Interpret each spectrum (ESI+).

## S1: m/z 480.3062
- ≤ 10 %: 104.1042 165.0878 123.1148 97.0627 139.1129 [C9H15O+] 121.1038
- 10–50 %: 311.2520 111.1176 [C8H15+] 340.2920
- > 50 %: 339.2880 [C21H39O3+]
Result: The ion is C23H47NO7P+. Class: Glycerophospholipids. Confidence 1.00. Elutes at 398 s.

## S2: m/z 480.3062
- ≤ 10 %: 155.0094 [C3H8O5P+] 311.2562 313.2691 205.1207 309.2941 109.1017 [C8H13+] 95.0876
- 10–50 %: 308.2921 340.2896
- > 50 %: 339.2865
Result: LPE 18:1, C23H46NO7P, [M+H]+; lysophosphatidylethanolamine by its class-specific fragments. Double-bond position and branching are not determined. Elutes at 401 s.

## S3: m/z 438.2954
- ≤ 10 %: 98.9857 285.2974
- 10–50 %: 267.2861 284.2935 [C18H38NO+] 155.0112 [C3H8O5P+]
- > 50 %: 266.2828 [C18H36N+]
Result: C21H44NO6P, seen as [M+H]+: LPE O-16:1. Double-bond position and branching are not determined. Class: ether lysophosphatidylethanolamine. Elutes at 402 s.

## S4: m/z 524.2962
- 10–50 %: 337.2747 [C21H37O3+] 340.2909 95.0866 [C7H11+] 173.0232 155.0125 98.9846 [H4O4P+] 352.2848 [C21H38NO3+] 104.1098
- > 50 %: 184.0726 [C5H15NO4P+] 339.2851
Result: [M+H]+ of LPS 18:1, C24H46NO9P. Confidence 0.94. Elutes at 419 s.

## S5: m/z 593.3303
- ≤ 10 %: 337.2498 [C19H33N2O3+] 181.0997 335.2333 [C19H31N2O3+] 478.2621 [C29H36NO5+] 208.0684 273.1552 [C11H21N4O4+]
- 10–50 %: 302.1580 299.1398 [C17H19N2O3+]
- > 50 %: 301.1540 [C17H21N2O3+] 180.1010
Result: Likely formula C33H44N4O6 ([M+H]+, ion C33H45N4O6+). Class: Tetrapyrroles and derivatives. Confidence 0.93. Elutes at 425 s.
Candidates for C33H44N4O6 [M+H]+, with the chance of each: Urobilinogen, CCC1=C(C)C(Cc2[nH]c(Cc3[nH]c(CC4NC(=O)C(C)=C4CC)c(C)c3CCC(=O)O)c(CCC(=O)O)c2C)NC1=O: 45%; none of these: 55%

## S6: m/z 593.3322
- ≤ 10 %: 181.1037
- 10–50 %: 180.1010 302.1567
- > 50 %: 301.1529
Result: The ion is C33H45N4O6+. Class: Tetrapyrroles and derivatives. Confidence 1.00. Elutes at 430 s.

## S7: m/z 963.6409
- ≤ 10 %: 546.3611 [C28H52NO9+] 342.3043 421.2720 465.3091 504.3003
- 10–50 %: 341.3027 483.3251 464.3154
- > 50 %: 482.3228
Result: The ion is C46H97N2O14P2+. Class: Glycerophospholipids. Confidence 0.95. Elutes at 432 s.

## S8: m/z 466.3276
- 10–50 %: 295.3122 98.9834 [H4O4P+] 312.3269 [C20H42NO+] 112.9986 135.1180 [C10H15+] 183.0354 81.0734 175.1059
- > 50 %: 155.0102 [C3H8O5P+] 294.3115
Result: The ion is C23H49NO6P+. Confidence 0.95. Elutes at 450 s.

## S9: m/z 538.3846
- ≤ 10 %: 191.1081 [C12H15O2+] 459.2767 155.0148 478.2374 355.3102 283.2538
- 10–50 %: 104.1097 447.2210 198.9700
- > 50 %: 184.0720
Result: The ion is C27H57NO7P+. Class: Glycerophospholipids. Confidence 0.99. Elutes at 458 s.

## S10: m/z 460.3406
- ≤ 10 %: 191.1397 237.1745
- 10–50 %: 177.0908 [C11H13O2+] 205.1228 [C13H17O2+] 135.0807 [C9H11O+] 123.0857 192.1057 99.1102
- > 50 %: 151.0744 [C9H11O2+] 191.1081 [C12H15O2+]
Result: The ion is C28H46NO4+. Confidence 0.94. Elutes at 488 s.

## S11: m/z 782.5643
- ≤ 10 %: 577.5187 185.0764 483.3757 483.2451
- 10–50 %: 146.9816 [C2H5NaO4P+] 782.5660 [precursor] 501.2926 [C24H47NaO7P+] 723.4913 [C39H73NaO8P+ (C3H9N lost)] 599.4991
- > 50 %: 184.0731
Result: The ion is C42H82NNaO8P+. Class: Glycerophospholipids. Confidence 0.97. Elutes at 503 s.

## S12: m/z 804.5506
- 10–50 %: 745.4809 [C41H71NaO8P+ (C3H9N lost)] 622.4880 746.4883 749.5072 625.5114 599.5051
- > 50 %: 184.0724 146.9803 804.5514 [precursor] 621.4891
Result: The ion is C44H80NNaO8P+. Class: Glycerophospholipids. Confidence 0.98. Elutes at 537 s.

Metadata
Organism: Mus musculus
Acquired on: maXis 4G
Material: caecum
Extract: methanol-water (7:3)
Treatment: vehicle
Dataset: Bile acids gavage experiment
Accession: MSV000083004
